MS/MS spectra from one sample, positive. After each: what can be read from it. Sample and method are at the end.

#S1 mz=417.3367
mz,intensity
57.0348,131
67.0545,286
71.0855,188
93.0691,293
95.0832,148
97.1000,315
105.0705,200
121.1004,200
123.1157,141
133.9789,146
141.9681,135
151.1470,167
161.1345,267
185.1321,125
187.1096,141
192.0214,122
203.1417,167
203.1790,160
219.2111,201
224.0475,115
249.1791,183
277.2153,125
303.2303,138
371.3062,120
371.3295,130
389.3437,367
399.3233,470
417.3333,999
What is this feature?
Ion formula C27H45O3+; adduct and structure open. Estimated probability 1.00.
Peaks:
  m/z 67.0545 C5H7+
  m/z 71.0855 C5H11+
  m/z 93.0691 C7H9+
  m/z 97.1000 C7H13+
  m/z 105.0705 C8H9+
  m/z 121.1004 C9H13+
  m/z 123.1157 C9H15+
  m/z 151.1470 C11H19+
  m/z 185.1321 C14H17+
  m/z 203.1417 C14H19O+
  m/z 203.1790 C15H23+
  m/z 219.2111 C16H27+
  m/z 277.2153 C18H29O2+
  m/z 303.2303 C20H31O2+
  m/z 371.3295 C26H43O+ loss of CH2O2
  m/z 389.3437 C26H45O2+ loss of CO
  m/z 399.3233 C27H43O2+ loss of H2O
  m/z 417.3333 C27H45O3+ precursor

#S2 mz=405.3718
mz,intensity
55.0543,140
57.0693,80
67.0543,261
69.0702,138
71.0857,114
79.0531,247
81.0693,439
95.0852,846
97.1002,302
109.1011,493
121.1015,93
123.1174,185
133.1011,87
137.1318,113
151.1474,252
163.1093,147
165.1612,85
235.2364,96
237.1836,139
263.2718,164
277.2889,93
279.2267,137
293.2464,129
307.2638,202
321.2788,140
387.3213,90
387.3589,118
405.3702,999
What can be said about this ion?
Ion formula C27H49O2+; adduct and structure open. Class: Fatty Acyls. Estimated probability 0.92.
Peaks:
  m/z 55.0543 C4H7+
  m/z 57.0693 C4H9+
  m/z 67.0543 C5H7+
  m/z 69.0702 C5H9+
  m/z 71.0857 C5H11+
  m/z 79.0531 C6H7+
  m/z 81.0693 C6H9+
  m/z 95.0852 C7H11+
  m/z 97.1002 C7H13+
  m/z 109.1011 C8H13+
  m/z 121.1015 C9H13+
  m/z 123.1174 C9H15+
  m/z 133.1011 C10H13+
  m/z 137.1318 C10H17+
  m/z 151.1474 C11H19+
  m/z 237.1836 C15H25O2+
  m/z 263.2718 C19H35+
  m/z 277.2889 C20H37+
  m/z 293.2464 C19H33O2+
  m/z 307.2638 C20H35O2+ loss of C7H14
  m/z 321.2788 C21H37O2+ loss of C6H12
  m/z 387.3589 C27H47O+ loss of H2O
  m/z 405.3702 C27H49O2+ precursor

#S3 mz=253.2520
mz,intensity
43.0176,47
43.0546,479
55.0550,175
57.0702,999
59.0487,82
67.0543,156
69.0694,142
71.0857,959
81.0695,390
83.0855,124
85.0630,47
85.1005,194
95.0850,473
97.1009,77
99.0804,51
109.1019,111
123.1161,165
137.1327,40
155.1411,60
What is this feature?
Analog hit: stearic acid | CCCCCCCCCCCCCCCCCC(=O)O | [M+H-H2O]+ | delta -14.0157 | -CH2. That gives C17H33O+. The scaffold is a hypothesis. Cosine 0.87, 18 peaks.
Peaks:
  m/z 43.0546 C3H7+
  m/z 55.0550 C4H7+
  m/z 57.0702 C4H9+
  m/z 67.0543 C5H7+
  m/z 69.0694 C5H9+
  m/z 71.0857 C5H11+
  m/z 81.0695 C6H9+
  m/z 83.0855 C6H11+
  m/z 85.1005 C6H13+
  m/z 95.0850 C7H11+
  m/z 97.1009 C7H13+
  m/z 99.0804 C6H11O+
  m/z 109.1019 C8H13+
  m/z 123.1161 C9H15+
  m/z 137.1327 C10H17+

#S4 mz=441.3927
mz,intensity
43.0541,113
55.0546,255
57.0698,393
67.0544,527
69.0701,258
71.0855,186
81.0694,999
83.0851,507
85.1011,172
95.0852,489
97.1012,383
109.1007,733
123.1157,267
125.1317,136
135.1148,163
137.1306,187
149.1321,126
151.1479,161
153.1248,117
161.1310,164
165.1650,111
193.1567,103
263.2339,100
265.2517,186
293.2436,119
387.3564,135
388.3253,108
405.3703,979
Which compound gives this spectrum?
Ion C27H53O4+, likely [M+H]+ of C27H52O4; structure open. Class: Fatty Acyls. Estimated probability 0.89.
Peaks:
  m/z 43.0541 C3H7+
  m/z 55.0546 C4H7+
  m/z 57.0698 C4H9+
  m/z 67.0544 C5H7+
  m/z 69.0701 C5H9+
  m/z 71.0855 C5H11+
  m/z 81.0694 C6H9+
  m/z 83.0851 C6H11+
  m/z 85.1011 C6H13+
  m/z 95.0852 C7H11+
  m/z 97.1012 C7H13+
  m/z 109.1007 C8H13+
  m/z 123.1157 C9H15+
  m/z 125.1317 C9H17+
  m/z 149.1321 C11H17+
  m/z 151.1479 C11H19+
  m/z 161.1310 C12H17+
  m/z 193.1567 C13H21O+
  m/z 265.2517 C18H33O+
  m/z 405.3703 C27H49O2+ loss of 2 H2O

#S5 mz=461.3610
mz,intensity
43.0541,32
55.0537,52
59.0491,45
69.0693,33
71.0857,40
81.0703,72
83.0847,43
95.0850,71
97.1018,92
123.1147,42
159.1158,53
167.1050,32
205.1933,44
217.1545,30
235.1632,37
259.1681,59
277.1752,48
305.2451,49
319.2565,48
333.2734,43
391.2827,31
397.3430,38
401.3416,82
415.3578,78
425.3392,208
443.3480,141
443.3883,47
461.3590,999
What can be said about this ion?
Ion formula C29H49O4+; adduct and structure open. Estimated probability 0.95.
Peaks:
  m/z 43.0541 C3H7+
  m/z 55.0537 C4H7+
  m/z 59.0491 C3H7O+
  m/z 69.0693 C5H9+
  m/z 71.0857 C5H11+
  m/z 81.0703 C6H9+
  m/z 83.0847 C6H11+
  m/z 95.0850 C7H11+
  m/z 97.1018 C7H13+
  m/z 159.1158 C12H15+
  m/z 167.1050 C10H15O2+
  m/z 205.1933 C15H25+
  m/z 259.1681 C17H23O2+
  m/z 305.2451 C20H33O2+
  m/z 391.2827 C24H39O4+ loss of C5H10
  m/z 397.3430 C28H45O+ loss of CH2O2 + H2O
  m/z 401.3416 C27H45O2+ loss of C2H4O2
  m/z 415.3578 C28H47O2+ loss of CH2O2
  m/z 425.3392 C29H45O2+ loss of 2 H2O
  m/z 443.3480 C29H47O3+ loss of H2O
  m/z 461.3590 C29H49O4+ precursor

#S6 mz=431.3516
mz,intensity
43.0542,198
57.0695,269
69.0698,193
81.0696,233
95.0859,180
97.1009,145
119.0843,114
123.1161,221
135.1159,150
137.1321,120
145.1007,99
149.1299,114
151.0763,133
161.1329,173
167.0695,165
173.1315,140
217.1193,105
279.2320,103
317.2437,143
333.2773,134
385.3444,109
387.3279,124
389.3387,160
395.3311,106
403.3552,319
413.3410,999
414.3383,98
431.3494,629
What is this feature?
Ion formula C28H47O3+; adduct and structure open. Estimated probability 0.91.
Peaks:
  m/z 43.0542 C3H7+
  m/z 57.0695 C4H9+
  m/z 69.0698 C5H9+
  m/z 81.0696 C6H9+
  m/z 95.0859 C7H11+
  m/z 97.1009 C7H13+
  m/z 119.0843 C9H11+
  m/z 123.1161 C9H15+
  m/z 135.1159 C10H15+
  m/z 137.1321 C10H17+
  m/z 145.1007 C11H13+
  m/z 151.0763 C9H11O2+
  m/z 161.1329 C12H17+
  m/z 167.0695 C9H11O3+
  m/z 173.1315 C13H17+
  m/z 279.2320 C18H31O2+
  m/z 333.2773 C22H37O2+ loss of C6H10O
  m/z 385.3444 C27H45O+ loss of CH2O2
  m/z 387.3279 C26H43O2+ loss of C2H4O
  m/z 389.3387 C26H45O2+ loss of C2H2O
  m/z 395.3311 C28H43O+ loss of 2 H2O
  m/z 403.3552 C27H47O2+ loss of CO
  m/z 413.3410 C28H45O2+ loss of H2O
  m/z 431.3494 C28H47O3+ precursor

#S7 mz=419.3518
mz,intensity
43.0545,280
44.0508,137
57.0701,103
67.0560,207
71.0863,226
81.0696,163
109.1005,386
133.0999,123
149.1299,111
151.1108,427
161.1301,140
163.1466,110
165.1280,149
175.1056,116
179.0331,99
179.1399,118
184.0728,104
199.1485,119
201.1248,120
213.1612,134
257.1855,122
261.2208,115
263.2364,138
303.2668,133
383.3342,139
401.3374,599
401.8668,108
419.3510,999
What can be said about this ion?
Ion formula C27H47O3+; adduct and structure open. Estimated probability 0.97.
Peaks:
  m/z 43.0545 C3H7+
  m/z 57.0701 C4H9+
  m/z 71.0863 C5H11+
  m/z 81.0696 C6H9+
  m/z 109.1005 C8H13+
  m/z 133.0999 C10H13+
  m/z 151.1108 C10H15O+
  m/z 163.1466 C12H19+
  m/z 165.1280 C11H17O+
  m/z 199.1485 C15H19+
  m/z 261.2208 C18H29O+
  m/z 263.2364 C18H31O+
  m/z 303.2668 C21H35O+
  m/z 401.3374 C27H45O2+ loss of H2O
  m/z 419.3510 C27H47O3+ precursor

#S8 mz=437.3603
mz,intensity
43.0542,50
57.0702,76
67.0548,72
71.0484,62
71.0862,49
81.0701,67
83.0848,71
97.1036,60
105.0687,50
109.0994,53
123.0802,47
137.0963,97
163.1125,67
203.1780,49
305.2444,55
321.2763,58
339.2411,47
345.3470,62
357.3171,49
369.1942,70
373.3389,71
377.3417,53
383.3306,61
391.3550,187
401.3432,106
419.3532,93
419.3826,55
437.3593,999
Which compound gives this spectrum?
Ion formula probably C27H49O4+. Estimated probability 0.73.
Peaks:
  m/z 43.0542 C3H7+
  m/z 57.0702 C4H9+
  m/z 67.0548 C5H7+
  m/z 71.0484 C4H7O+
  m/z 71.0862 C5H11+
  m/z 81.0701 C6H9+
  m/z 83.0848 C6H11+
  m/z 105.0687 C8H9+
  m/z 123.0802 C8H11O+
  m/z 137.0963 C9H13O+
  m/z 163.1125 C11H15O+
  m/z 203.1780 C15H23+
  m/z 305.2444 C20H33O2+
  m/z 321.2763 C21H37O2+
  m/z 357.3171 C25H41O+ loss of C2H8O3
  m/z 377.3417 C25H45O2+ loss of C2H4O2
  m/z 383.3306 C27H43O+ loss of 3 H2O
  m/z 391.3550 C26H47O2+ loss of CH2O2
  m/z 401.3432 C27H45O2+ loss of 2 H2O
  m/z 419.3532 C27H47O3+ loss of H2O
  m/z 437.3593 C27H49O4+ precursor

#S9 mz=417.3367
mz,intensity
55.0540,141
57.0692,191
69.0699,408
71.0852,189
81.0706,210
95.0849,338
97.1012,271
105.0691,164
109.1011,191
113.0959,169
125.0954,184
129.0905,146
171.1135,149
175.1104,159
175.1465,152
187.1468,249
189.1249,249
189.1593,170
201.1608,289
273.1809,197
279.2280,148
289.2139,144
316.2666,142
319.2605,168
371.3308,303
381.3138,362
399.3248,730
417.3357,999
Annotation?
Ion formula C27H45O3+; adduct and structure open. Estimated probability 1.00.
Peaks:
  m/z 55.0540 C4H7+
  m/z 57.0692 C4H9+
  m/z 69.0699 C5H9+
  m/z 71.0852 C5H11+
  m/z 81.0706 C6H9+
  m/z 95.0849 C7H11+
  m/z 97.1012 C7H13+
  m/z 105.0691 C8H9+
  m/z 109.1011 C8H13+
  m/z 113.0959 C7H13O+
  m/z 125.0954 C8H13O+
  m/z 129.0905 C7H13O2+
  m/z 175.1104 C12H15O+
  m/z 175.1465 C13H19+
  m/z 187.1468 C14H19+
  m/z 289.2139 C19H29O2+
  m/z 319.2605 C21H35O2+ loss of C6H10O
  m/z 371.3308 C26H43O+ loss of CH2O2
  m/z 381.3138 C27H41O+ loss of 2 H2O
  m/z 399.3248 C27H43O2+ loss of H2O
  m/z 417.3357 C27H45O3+ precursor

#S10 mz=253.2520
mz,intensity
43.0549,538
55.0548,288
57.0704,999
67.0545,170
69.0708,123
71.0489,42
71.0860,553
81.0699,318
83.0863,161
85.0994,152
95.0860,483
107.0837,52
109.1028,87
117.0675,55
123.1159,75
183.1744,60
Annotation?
Ion formula C17H33O+; adduct and structure open. Estimated probability 1.00.
Peaks:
  m/z 43.0549 C3H7+
  m/z 55.0548 C4H7+
  m/z 57.0704 C4H9+
  m/z 67.0545 C5H7+
  m/z 69.0708 C5H9+
  m/z 71.0489 C4H7O+
  m/z 71.0860 C5H11+
  m/z 81.0699 C6H9+
  m/z 83.0863 C6H11+
  m/z 95.0860 C7H11+
  m/z 123.1159 C9H15+
  m/z 183.1744 C12H23O+ loss of C5H10

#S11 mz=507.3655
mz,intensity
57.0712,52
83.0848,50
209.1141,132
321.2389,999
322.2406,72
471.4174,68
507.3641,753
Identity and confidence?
Not annotated.

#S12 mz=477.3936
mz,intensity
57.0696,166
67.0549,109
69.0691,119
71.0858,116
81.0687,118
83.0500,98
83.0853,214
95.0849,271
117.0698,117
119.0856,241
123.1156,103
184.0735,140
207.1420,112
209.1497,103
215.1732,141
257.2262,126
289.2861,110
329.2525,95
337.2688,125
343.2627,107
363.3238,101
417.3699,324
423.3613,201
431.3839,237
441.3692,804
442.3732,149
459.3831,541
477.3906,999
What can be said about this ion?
Ion formula C30H53O4+; adduct and structure open. Estimated probability 0.97.
Peaks:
  m/z 57.0696 C4H9+
  m/z 67.0549 C5H7+
  m/z 69.0691 C5H9+
  m/z 71.0858 C5H11+
  m/z 81.0687 C6H9+
  m/z 83.0500 C5H7O+
  m/z 83.0853 C6H11+
  m/z 95.0849 C7H11+
  m/z 117.0698 C9H9+
  m/z 119.0856 C9H11+
  m/z 123.1156 C9H15+
  m/z 257.2262 C19H29+
  m/z 289.2861 C21H37+
  m/z 363.3238 C24H43O2+
  m/z 417.3699 C28H49O2+ loss of C2H4O2
  m/z 423.3613 C30H47O+ loss of 3 H2O
  m/z 441.3692 C30H49O2+ loss of 2 H2O
  m/z 459.3831 C30H51O3+ loss of H2O
  m/z 477.3906 C30H53O4+ precursor

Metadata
Source: Homo sapiens
Acquired on: 6545 Q-TOF LC/MS
Data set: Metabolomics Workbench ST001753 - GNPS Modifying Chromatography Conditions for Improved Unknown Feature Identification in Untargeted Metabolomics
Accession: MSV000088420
